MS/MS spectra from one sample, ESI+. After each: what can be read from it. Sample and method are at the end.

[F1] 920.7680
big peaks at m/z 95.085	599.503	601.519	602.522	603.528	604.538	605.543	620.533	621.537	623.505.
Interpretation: Ion formula C57H103NNaO6+; adduct and structure open. This ion alone may not settle the call. Estimated probability 0.95. RT 11.5 min. Energy setting: 35.
Annotated peaks: 95.085 = C7H11+; 599.503 = C39H67O4+; 601.519 = C39H69O4+; 603.528 = C37H72NaO4+

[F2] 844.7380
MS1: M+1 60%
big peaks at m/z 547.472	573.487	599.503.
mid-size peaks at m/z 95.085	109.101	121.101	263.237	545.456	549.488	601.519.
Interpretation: [M+NH4]+ of TG 50:4, C53H94O6 (rule-based lipid annotation). RT 11.6 min. Energy setting: 35.
Annotated peaks: 95.085 = C7H11+; 109.101 = C8H13+; 121.101 = C9H13+; 263.237 = C18H31O+; 545.456 = C35H61O4+; 547.472 = C35H63O4+; 549.488 = C35H65O4+; 573.487 = C37H65O4+; 599.503 = C39H67O4+; 601.519 = C39H69O4+

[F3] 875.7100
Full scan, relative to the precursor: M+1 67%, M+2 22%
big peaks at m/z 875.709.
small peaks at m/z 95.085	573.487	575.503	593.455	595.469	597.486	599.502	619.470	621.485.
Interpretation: Best ion formula, uncertain: C55H96NaO6+. RT 11.7 min. Energy setting: 35.
Annotated peaks: 95.085 = C7H11+; 573.487 = C37H65O4+; 575.503 = C37H67O4+; 599.502 = C39H67O4+; 619.470 = C39H64NaO4+; 875.709 = precursor

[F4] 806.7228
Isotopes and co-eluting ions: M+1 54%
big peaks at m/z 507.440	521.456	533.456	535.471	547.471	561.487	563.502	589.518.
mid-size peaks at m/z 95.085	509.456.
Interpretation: Lipid: TG 47:2 (C50H92O6, [M+NH4]+). RT 11.7 min. Energy setting: 35.
Annotated peaks: 95.085 = C7H11+; 507.440 = C32H59O4+; 509.456 = C32H61O4+; 521.456 = C33H61O4+; 533.456 = C34H61O4+; 535.471 = C34H63O4+; 547.471 = C35H63O4+; 561.487 = C36H65O4+; 563.502 = C36H67O4+; 589.518 = C38H69O4+

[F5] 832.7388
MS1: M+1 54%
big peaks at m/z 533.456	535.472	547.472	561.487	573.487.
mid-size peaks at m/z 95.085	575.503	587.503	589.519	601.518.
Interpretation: [M+NH4]+ of TG 49:3, C52H94O6 (rule-based lipid annotation). RT 11.7 min. Energy setting: 35.
Annotated peaks: 95.085 = C7H11+; 533.456 = C34H61O4+; 535.472 = C34H63O4+; 547.472 = C35H63O4+; 561.487 = C36H65O4+; 573.487 = C37H65O4+; 575.503 = C37H67O4+; 587.503 = C38H67O4+; 589.519 = C38H69O4+; 601.518 = C39H69O4+

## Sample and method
Acquired on: Obitrap ID-X Tribrid
Method: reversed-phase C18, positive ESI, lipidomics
Run type: pooled QC
Sample: material: Bone
Dataset: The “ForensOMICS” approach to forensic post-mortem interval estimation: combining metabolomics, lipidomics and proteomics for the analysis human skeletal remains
